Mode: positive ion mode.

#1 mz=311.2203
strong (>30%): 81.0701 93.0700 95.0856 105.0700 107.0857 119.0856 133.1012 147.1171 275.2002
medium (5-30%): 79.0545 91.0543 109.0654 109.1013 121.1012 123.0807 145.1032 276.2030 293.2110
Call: Composition C18H31O4+; not identified further. Confidence 1.00. Retention time: 282 s.
Peak formulas, by exact mass: 79.0545: C6H7+ | 81.0701: C6H9+ | 91.0543: C7H7+ | 93.0700: C7H9+ | 95.0856: C7H11+ | 105.0700: C8H9+ | 107.0857: C8H11+ | 109.0654: C7H9O+ | 109.1013: C8H13+ | 119.0856: C9H11+ | 121.1012: C9H13+ | 123.0807: C8H11O+ | 133.1012: C10H13+ | 147.1171: C11H15+ | 275.2002: C18H27O2+ | 293.2110: C18H29O3+

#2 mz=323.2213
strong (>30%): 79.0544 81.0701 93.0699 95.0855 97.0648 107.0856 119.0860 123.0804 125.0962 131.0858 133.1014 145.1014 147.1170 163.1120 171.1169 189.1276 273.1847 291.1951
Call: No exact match. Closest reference: FA 18:3;O2 ([M+H-H2O]+ 293.2111), shifted by +30.0106 (+CH2O). That gives C19H31O4+. The scaffold is a hypothesis. Retention time: 299 s.
Peak formulas, by exact mass: 79.0544: C6H7+ | 81.0701: C6H9+ | 93.0699: C7H9+ | 95.0855: C7H11+ | 97.0648: C6H9O+ | 107.0856: C8H11+ | 119.0860: C9H11+ | 123.0804: C8H11O+ | 125.0962: C8H13O+ | 131.0858: C10H11+ | 133.1014: C10H13+ | 145.1014: C11H13+ | 147.1170: C11H15+ | 163.1120: C11H15O+ | 189.1276: C13H17O+

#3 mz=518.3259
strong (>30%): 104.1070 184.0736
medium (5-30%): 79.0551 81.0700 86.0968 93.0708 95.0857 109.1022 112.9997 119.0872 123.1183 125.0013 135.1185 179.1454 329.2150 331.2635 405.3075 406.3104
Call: [M+H]+ of LPC 18:3, C26H48NO7P (rule-based lipid annotation). Retention time: 297 s.
Peak formulas, by exact mass: 79.0551: C6H7+ | 81.0700: C6H9+ | 86.0968: C5H12N+ | 93.0708: C7H9+ | 95.0857: C7H11+ | 104.1070: C5H14NO+ | 109.1022: C8H13+ | 112.9997: CH6O4P+ | 184.0736: C5H15NO4P+ | 331.2635: C22H35O2+

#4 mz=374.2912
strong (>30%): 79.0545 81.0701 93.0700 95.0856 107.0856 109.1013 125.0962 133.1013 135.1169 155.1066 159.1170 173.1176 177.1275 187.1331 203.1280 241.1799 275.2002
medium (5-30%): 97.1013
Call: Likely formula C20H36O5 ([M+NH4]+, ion C20H40NO5+). Confidence 0.93. Retention time: 288 s.
Peak formulas, by exact mass: 79.0545: C6H7+ | 81.0701: C6H9+ | 93.0700: C7H9+ | 95.0856: C7H11+ | 97.1013: C7H13+ | 107.0856: C8H11+ | 109.1013: C8H13+ | 125.0962: C8H13O+ | 133.1013: C10H13+ | 135.1169: C10H15+ | 155.1066: C9H15O2+ | 159.1170: C12H15+ | 173.1176: C9H17O3+ | 177.1275: C12H17O+ | 187.1331: C10H19O3+ | 203.1280: C10H19O4+ | 241.1799: C14H25O3+ | 275.2002: C18H27O2+

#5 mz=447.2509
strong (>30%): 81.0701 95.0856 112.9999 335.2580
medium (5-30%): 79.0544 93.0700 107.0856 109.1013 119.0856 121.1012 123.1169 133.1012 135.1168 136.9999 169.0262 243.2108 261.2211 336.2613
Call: Likely formula C22H39O7P ([M+H]+, ion C22H40O7P+). Class: Glycerophospholipids. Confidence 0.98. Retention time: 305 s.
Peak formulas, by exact mass: 79.0544: C6H7+ | 81.0701: C6H9+ | 93.0700: C7H9+ | 95.0856: C7H11+ | 107.0856: C8H11+ | 109.1013: C8H13+ | 112.9999: CH6O4P+ | 119.0856: C9H11+ | 121.1012: C9H13+ | 123.1169: C9H15+ | 133.1012: C10H13+ | 135.1168: C10H15+ | 136.9999: C3H6O4P+ | 169.0262: C4H10O5P+ | 243.2108: C18H27+ | 261.2211: C18H29O+ | 335.2580: C21H35O3+
Chance of each structure for C22H39O7P [M+H]+: 11% CCC=CCC=CCC=CCCCCCCCC(=O)OCC(O)COP(=O)(O)OC (in silico) | 4% CCC=CCC=CCC=CCCCCCCCC(=O)OC(CO)COP(=O)(O)OC (in silico) | 85% something else

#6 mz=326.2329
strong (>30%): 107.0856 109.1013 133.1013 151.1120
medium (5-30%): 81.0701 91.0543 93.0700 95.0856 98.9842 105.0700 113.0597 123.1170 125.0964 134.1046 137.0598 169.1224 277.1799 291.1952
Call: Likely formula C18H28O4 ([M+NH4]+, ion C18H32NO4+). Confidence 0.95. Retention time: 302 s.
Peak formulas, by exact mass: 81.0701: C6H9+ | 91.0543: C7H7+ | 93.0700: C7H9+ | 95.0856: C7H11+ | 105.0700: C8H9+ | 107.0856: C8H11+ | 109.1013: C8H13+ | 113.0597: C6H9O2+ | 123.1170: C9H15+ | 125.0964: C8H13O+ | 133.1013: C10H13+ | 137.0598: C8H9O2+ | 151.1120: C10H15O+ | 169.1224: C10H17O2+ | 277.1799: C17H25O3+ | 291.1952: C18H27O3+

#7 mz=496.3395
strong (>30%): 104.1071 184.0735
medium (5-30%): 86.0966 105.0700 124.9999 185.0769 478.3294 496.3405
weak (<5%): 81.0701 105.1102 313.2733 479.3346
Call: lysophosphatidylcholine; LPC 16:0; C24H50NO7P; [M+H]+. Retention time: 308 s.
Peak formulas, by exact mass: 86.0966: C5H12N+ | 104.1071: C5H14NO+ | 105.0700: C8H9+ | 124.9999: C2H6O4P+ | 184.0735: C5H15NO4P+ | 478.3294: C24H49NO6P+ | 496.3405: C24H51NO7P+ precursor

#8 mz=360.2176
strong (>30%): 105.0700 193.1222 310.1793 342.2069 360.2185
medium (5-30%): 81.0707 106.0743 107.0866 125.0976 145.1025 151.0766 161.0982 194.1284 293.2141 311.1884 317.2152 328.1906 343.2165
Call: Composition C21H30NO4+; not identified further. Confidence 0.99. Retention time: 281 s.
Peak formulas, by exact mass: 81.0707: C6H9+ | 105.0700: C8H9+ | 107.0866: C8H11+ | 193.1222: C12H17O2+ | 310.1793: C20H24NO2+ | 311.1884: C20H25NO2+• | 328.1906: C20H26NO3+ | 342.2069: C21H28NO3+ | 360.2185: C21H30NO4+ precursor

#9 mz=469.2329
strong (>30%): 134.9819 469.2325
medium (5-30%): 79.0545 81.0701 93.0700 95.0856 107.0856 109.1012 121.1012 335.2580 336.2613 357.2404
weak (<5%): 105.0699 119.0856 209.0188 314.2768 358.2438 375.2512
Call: Likely formula C22H39O7P ([M+Na]+, ion C22H39NaO7P+). Confidence 0.97. Retention time: 306 s.
Peak formulas, by exact mass: 79.0545: C6H7+ | 81.0701: C6H9+ | 93.0700: C7H9+ | 95.0856: C7H11+ | 107.0856: C8H11+ | 109.1012: C8H13+ | 121.1012: C9H13+ | 134.9819: CH5NaO4P+ | 209.0188: C4H11NaO6P+ | 335.2580: C21H35O3+ | 469.2325: C22H39NaO7P+ precursor

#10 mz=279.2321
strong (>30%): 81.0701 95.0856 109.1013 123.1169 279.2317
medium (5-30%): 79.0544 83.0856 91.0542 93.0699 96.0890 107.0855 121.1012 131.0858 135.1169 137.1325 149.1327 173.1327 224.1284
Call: Level 3: C18H30O2 | [M+H]+ | FA 18:3 or isomer. Belongs to fatty acid. Retention time: 311 s.
Peak formulas, by exact mass: 79.0544: C6H7+ | 81.0701: C6H9+ | 83.0856: C6H11+ | 93.0699: C7H9+ | 95.0856: C7H11+ | 107.0855: C8H11+ | 109.1013: C8H13+ | 121.1012: C9H13+ | 123.1169: C9H15+ | 131.0858: C10H11+ | 135.1169: C10H15+ | 137.1325: C10H17+ | 149.1327: C11H17+ | 279.2317: C18H31O2+ precursor

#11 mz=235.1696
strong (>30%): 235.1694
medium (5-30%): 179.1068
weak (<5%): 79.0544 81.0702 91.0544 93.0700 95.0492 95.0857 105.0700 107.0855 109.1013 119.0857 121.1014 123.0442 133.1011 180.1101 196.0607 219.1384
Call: Composition C15H23O2+; not identified further. Confidence 1.00. Retention time: 312 s.
Peak formulas, by exact mass: 81.0702: C6H9+ | 93.0700: C7H9+ | 95.0857: C7H11+ | 107.0855: C8H11+ | 123.0442: C7H7O2+ | 133.1011: C10H13+ | 179.1068: C11H15O2+ | 235.1694: C15H23O2+ precursor

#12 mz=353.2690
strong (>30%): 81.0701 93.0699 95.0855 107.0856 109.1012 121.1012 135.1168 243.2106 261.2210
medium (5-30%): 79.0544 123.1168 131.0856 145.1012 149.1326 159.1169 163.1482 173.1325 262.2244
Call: Composition C21H37O4+; not identified further. Class: Fatty Acyls. Confidence 1.00. Retention time: 301 s.
Peak formulas, by exact mass: 79.0544: C6H7+ | 81.0701: C6H9+ | 93.0699: C7H9+ | 95.0855: C7H11+ | 107.0856: C8H11+ | 109.1012: C8H13+ | 121.1012: C9H13+ | 123.1168: C9H15+ | 131.0856: C10H11+ | 135.1168: C10H15+ | 145.1012: C11H13+ | 149.1326: C11H17+ | 159.1169: C12H15+ | 163.1482: C12H19+ | 173.1325: C13H17+ | 243.2106: C18H27+ | 261.2210: C18H29O+

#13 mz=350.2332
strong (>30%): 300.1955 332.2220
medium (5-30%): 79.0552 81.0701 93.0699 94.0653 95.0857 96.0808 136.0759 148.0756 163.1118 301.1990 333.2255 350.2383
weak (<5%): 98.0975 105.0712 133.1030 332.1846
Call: Composition C20H32NO4+; not identified further. Confidence 1.00. Retention time: 285 s.
Peak formulas, by exact mass: 79.0552: C6H7+ | 81.0701: C6H9+ | 93.0699: C7H9+ | 94.0653: C6H8N+ | 95.0857: C7H11+ | 96.0808: C6H10N+ | 136.0759: C8H10NO+ | 148.0756: C9H10NO+ | 163.1118: C11H15O+ | 300.1955: C19H26NO2+ | 332.2220: C20H30NO3+

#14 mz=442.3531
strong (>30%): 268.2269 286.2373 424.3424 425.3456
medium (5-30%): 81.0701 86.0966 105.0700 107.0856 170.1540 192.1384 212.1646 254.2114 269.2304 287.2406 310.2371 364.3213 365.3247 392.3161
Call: Likely formula C25H47NO5 ([M+H]+, ion C25H48NO5+). Confidence 0.95. Retention time: 286 s.
Peak formulas, by exact mass: 81.0701: C6H9+ | 86.0966: C5H12N+ | 105.0700: C8H9+ | 107.0856: C8H11+ | 170.1540: C10H20NO+ | 192.1384: C12H18NO+ | 212.1646: C12H22NO2+ | 254.2114: C15H28NO2+ | 268.2269: C16H30NO2+ | 286.2373: C16H32NO3+ | 310.2371: C18H32NO3+ | 364.3213: C23H42NO2+ | 392.3161: C24H42NO3+ | 424.3424: C25H46NO4+

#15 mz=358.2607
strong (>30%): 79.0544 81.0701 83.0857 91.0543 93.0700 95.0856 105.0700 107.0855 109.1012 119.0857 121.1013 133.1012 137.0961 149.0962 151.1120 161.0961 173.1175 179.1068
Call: Likely formula C19H32O5 ([M+NH4]+, ion C19H36NO5+). Confidence 0.91. Retention time: 298 s.
Peak formulas, by exact mass: 79.0544: C6H7+ | 81.0701: C6H9+ | 83.0857: C6H11+ | 91.0543: C7H7+ | 93.0700: C7H9+ | 95.0856: C7H11+ | 105.0700: C8H9+ | 107.0855: C8H11+ | 109.1012: C8H13+ | 119.0857: C9H11+ | 121.1013: C9H13+ | 133.1012: C10H13+ | 137.0961: C9H13O+ | 149.0962: C10H13O+ | 151.1120: C10H15O+ | 161.0961: C11H13O+ | 173.1175: C9H17O3+ | 179.1068: C11H15O2+

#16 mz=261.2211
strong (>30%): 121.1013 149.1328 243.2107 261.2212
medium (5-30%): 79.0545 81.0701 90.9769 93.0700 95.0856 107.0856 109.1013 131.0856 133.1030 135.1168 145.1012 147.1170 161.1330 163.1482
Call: Composition C18H29O+; not identified further. Class: Fatty Acyls. Confidence 1.00. Retention time: 289 s.
Peak formulas, by exact mass: 79.0545: C6H7+ | 81.0701: C6H9+ | 93.0700: C7H9+ | 95.0856: C7H11+ | 107.0856: C8H11+ | 109.1013: C8H13+ | 121.1013: C9H13+ | 131.0856: C10H11+ | 135.1168: C10H15+ | 145.1012: C11H13+ | 147.1170: C11H15+ | 149.1328: C11H17+ | 161.1330: C12H17+ | 163.1482: C12H19+ | 243.2107: C18H27+ | 261.2212: C18H29O+ precursor

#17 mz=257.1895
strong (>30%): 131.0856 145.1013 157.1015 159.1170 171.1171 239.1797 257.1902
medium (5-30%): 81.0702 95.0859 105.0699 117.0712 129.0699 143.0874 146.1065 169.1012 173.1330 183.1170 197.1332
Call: Composition C18H25O+; not identified further. Confidence 1.00. Retention time: 311 s.
Peak formulas, by exact mass: 81.0702: C6H9+ | 95.0859: C7H11+ | 105.0699: C8H9+ | 129.0699: C10H9+ | 131.0856: C10H11+ | 145.1013: C11H13+ | 157.1015: C12H13+ | 159.1170: C12H15+ | 169.1012: C13H13+ | 171.1171: C13H15+ | 173.1330: C13H17+ | 183.1170: C14H15+ | 197.1332: C15H17+ | 239.1797: C18H23+ | 257.1902: C18H25O+ precursor

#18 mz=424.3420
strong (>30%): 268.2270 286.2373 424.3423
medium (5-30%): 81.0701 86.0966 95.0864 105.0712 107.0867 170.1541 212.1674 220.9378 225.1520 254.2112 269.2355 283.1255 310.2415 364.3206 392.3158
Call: Composition C25H46NO4+; not identified further. Confidence 0.95. Retention time: 288 s.
Peak formulas, by exact mass: 81.0701: C6H9+ | 86.0966: C5H12N+ | 95.0864: C7H11+ | 170.1541: C10H20NO+ | 225.1520: C16H19N+• | 254.2112: C15H28NO2+ | 268.2270: C16H30NO2+ | 286.2373: C16H32NO3+ | 364.3206: C23H42NO2+ | 392.3158: C24H42NO3+ | 424.3423: C25H46NO4+ precursor

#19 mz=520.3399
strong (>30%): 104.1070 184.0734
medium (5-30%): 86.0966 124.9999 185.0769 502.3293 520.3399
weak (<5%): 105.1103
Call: LPC 18:2, C26H50NO7P, [M+H]+; lysophosphatidylcholine by its class-specific fragments. Double-bond position and branching are not determined. Retention time: 303 s.
Peak formulas, by exact mass: 86.0966: C5H12N+ | 104.1070: C5H14NO+ | 124.9999: C2H6O4P+ | 184.0734: C5H15NO4P+ | 502.3293: C26H49NO6P+ | 520.3399: C26H51NO7P+ precursor

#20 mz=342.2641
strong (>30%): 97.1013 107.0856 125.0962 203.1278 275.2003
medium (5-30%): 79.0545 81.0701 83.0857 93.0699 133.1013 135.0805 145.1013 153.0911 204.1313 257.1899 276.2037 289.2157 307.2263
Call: Likely formula C19H32O4 ([M+NH4]+, ion C19H36NO4+). Confidence 0.98. Retention time: 303 s.
Peak formulas, by exact mass: 79.0545: C6H7+ | 81.0701: C6H9+ | 83.0857: C6H11+ | 93.0699: C7H9+ | 97.1013: C7H13+ | 107.0856: C8H11+ | 125.0962: C8H13O+ | 133.1013: C10H13+ | 135.0805: C9H11O+ | 145.1013: C11H13+ | 153.0911: C9H13O2+ | 203.1278: C10H19O4+ | 257.1899: C18H25O+ | 275.2003: C18H27O2+ | 289.2157: C19H29O2+ | 307.2263: C19H31O3+

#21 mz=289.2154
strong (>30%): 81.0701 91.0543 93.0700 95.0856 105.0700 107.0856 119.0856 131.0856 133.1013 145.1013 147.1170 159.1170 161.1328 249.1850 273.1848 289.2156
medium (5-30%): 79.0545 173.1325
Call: Composition C19H29O2+; not identified further. Confidence 1.00. May be an in-source fragment of scan 20. Retention time: 306 s.
Peak formulas, by exact mass: 79.0545: C6H7+ | 81.0701: C6H9+ | 91.0543: C7H7+ | 93.0700: C7H9+ | 95.0856: C7H11+ | 105.0700: C8H9+ | 107.0856: C8H11+ | 119.0856: C9H11+ | 131.0856: C10H11+ | 133.1013: C10H13+ | 145.1013: C11H13+ | 147.1170: C11H15+ | 159.1170: C12H15+ | 161.1328: C12H17+ | 173.1325: C13H17+ | 249.1850: C16H25O2+ | 273.1848: C18H25O2+ | 289.2156: C19H29O2+ precursor

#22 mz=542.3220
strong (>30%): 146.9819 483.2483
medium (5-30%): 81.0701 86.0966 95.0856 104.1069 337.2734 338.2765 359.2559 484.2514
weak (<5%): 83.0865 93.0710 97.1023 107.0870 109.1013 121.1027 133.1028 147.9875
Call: Likely formula C26H50NO7P ([M+Na]+, ion C26H50NNaO7P+). Confidence 0.97. Retention time: 300 s.
Peak formulas, by exact mass: 81.0701: C6H9+ | 86.0966: C5H12N+ | 95.0856: C7H11+ | 104.1069: C5H14NO+ | 109.1013: C8H13+ | 146.9819: C2H5NaO4P+ | 337.2734: C21H37O3+ | 359.2559: C21H36NaO3+ | 483.2483: C23H41NaO7P+

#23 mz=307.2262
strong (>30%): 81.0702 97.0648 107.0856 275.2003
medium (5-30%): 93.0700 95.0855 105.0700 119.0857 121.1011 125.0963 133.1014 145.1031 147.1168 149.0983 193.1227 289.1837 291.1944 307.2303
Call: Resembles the [M+H-2H2O]+ spectrum of FA 18:2;O3 (m/z 293.2111); the precursor differs by +CH2. Ion formula C19H31O3+. Most simply one more CH2 (methylated form or homolog), position undetermined. The scaffold is a hypothesis. Retention time: 288 s.
Peak formulas, by exact mass: 81.0702: C6H9+ | 93.0700: C7H9+ | 95.0855: C7H11+ | 97.0648: C6H9O+ | 105.0700: C8H9+ | 107.0856: C8H11+ | 119.0857: C9H11+ | 121.1011: C9H13+ | 125.0963: C8H13O+ | 133.1014: C10H13+ | 147.1168: C11H15+ | 275.2003: C18H27O2+ | 307.2303: C19H31O3+ precursor

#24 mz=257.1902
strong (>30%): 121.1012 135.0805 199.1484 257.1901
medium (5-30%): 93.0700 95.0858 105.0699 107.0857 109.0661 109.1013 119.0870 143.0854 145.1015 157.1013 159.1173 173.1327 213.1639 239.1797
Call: Composition C18H25O+; not identified further. Class: Prenol lipids. Confidence 1.00. Retention time: 281 s.
Peak formulas, by exact mass: 93.0700: C7H9+ | 95.0858: C7H11+ | 105.0699: C8H9+ | 107.0857: C8H11+ | 109.1013: C8H13+ | 121.1012: C9H13+ | 135.0805: C9H11O+ | 143.0854: C11H11+ | 145.1015: C11H13+ | 157.1013: C12H13+ | 159.1173: C12H15+ | 173.1327: C13H17+ | 199.1484: C15H19+ | 213.1639: C16H21+ | 239.1797: C18H23+ | 257.1901: C18H25O+ precursor

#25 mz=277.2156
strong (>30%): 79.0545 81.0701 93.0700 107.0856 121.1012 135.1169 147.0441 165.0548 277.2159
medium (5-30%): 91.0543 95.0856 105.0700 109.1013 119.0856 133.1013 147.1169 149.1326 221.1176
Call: Composition C18H29O2+; not identified further. Confidence 1.00. Retention time: 303 s.
Peak formulas, by exact mass: 79.0545: C6H7+ | 81.0701: C6H9+ | 91.0543: C7H7+ | 93.0700: C7H9+ | 95.0856: C7H11+ | 105.0700: C8H9+ | 107.0856: C8H11+ | 109.1013: C8H13+ | 119.0856: C9H11+ | 121.1012: C9H13+ | 133.1013: C10H13+ | 135.1169: C10H15+ | 147.1169: C11H15+ | 149.1326: C11H17+ | 277.2159: C18H29O2+ precursor

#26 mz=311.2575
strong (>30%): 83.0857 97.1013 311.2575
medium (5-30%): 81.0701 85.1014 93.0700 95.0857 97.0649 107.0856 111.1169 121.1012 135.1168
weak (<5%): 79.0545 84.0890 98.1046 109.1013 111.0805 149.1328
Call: Composition C19H35O3+; not identified further. Class: Glycerolipids. Confidence 1.00. Retention time: 304 s.
Peak formulas, by exact mass: 79.0545: C6H7+ | 81.0701: C6H9+ | 83.0857: C6H11+ | 85.1014: C6H13+ | 93.0700: C7H9+ | 95.0857: C7H11+ | 97.0649: C6H9O+ | 97.1013: C7H13+ | 107.0856: C8H11+ | 109.1013: C8H13+ | 111.0805: C7H11O+ | 111.1169: C8H15+ | 121.1012: C9H13+ | 135.1168: C10H15+ | 149.1328: C11H17+ | 311.2575: C19H35O3+ precursor

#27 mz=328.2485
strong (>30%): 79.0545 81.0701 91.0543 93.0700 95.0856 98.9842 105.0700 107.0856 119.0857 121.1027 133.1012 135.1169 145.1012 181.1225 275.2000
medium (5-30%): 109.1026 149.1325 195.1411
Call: Likely formula C18H30O4 ([M+NH4]+, ion C18H34NO4+). Confidence 0.97. Retention time: 285 s.
Peak formulas, by exact mass: 79.0545: C6H7+ | 81.0701: C6H9+ | 91.0543: C7H7+ | 93.0700: C7H9+ | 95.0856: C7H11+ | 105.0700: C8H9+ | 107.0856: C8H11+ | 119.0857: C9H11+ | 133.1012: C10H13+ | 135.1169: C10H15+ | 145.1012: C11H13+ | 149.1325: C11H17+ | 181.1225: C11H17O2+ | 275.2000: C18H27O2+

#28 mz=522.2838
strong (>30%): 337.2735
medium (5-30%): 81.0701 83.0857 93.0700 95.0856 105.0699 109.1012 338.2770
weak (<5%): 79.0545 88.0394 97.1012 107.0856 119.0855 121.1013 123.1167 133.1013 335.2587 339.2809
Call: Composition C24H45NO9P+; not identified further. Class: Glycerophospholipids. Confidence 0.99. Retention time: 296 s.
Peak formulas, by exact mass: 81.0701: C6H9+ | 83.0857: C6H11+ | 88.0394: C3H6NO2+ | 93.0700: C7H9+ | 95.0856: C7H11+ | 97.1012: C7H13+ | 105.0699: C8H9+ | 107.0856: C8H11+ | 109.1012: C8H13+ | 123.1167: C9H15+ | 337.2735: C21H37O3+

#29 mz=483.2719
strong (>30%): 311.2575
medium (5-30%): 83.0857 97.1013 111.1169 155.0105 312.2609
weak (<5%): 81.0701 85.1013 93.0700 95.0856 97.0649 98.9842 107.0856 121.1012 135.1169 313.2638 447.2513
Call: Likely formula C22H43O9P ([M+H]+, ion C22H44O9P+). Class: Glycerophospholipids. Confidence 0.97. Retention time: 304 s.
Peak formulas, by exact mass: 83.0857: C6H11+ | 97.1013: C7H13+ | 111.1169: C8H15+ | 155.0105: C3H8O5P+ | 311.2575: C19H35O3+

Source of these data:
Species: Zea mays with Bacillus subtilis
Mass spectrometer: Q-Exactive
Preparation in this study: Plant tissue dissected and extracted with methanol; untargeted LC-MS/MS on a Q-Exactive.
Material: corn plant tissue
Treatment: Bacillus subtilis inoculation
Extract: methanol
Data set: Corn-Bacillus Interaction V
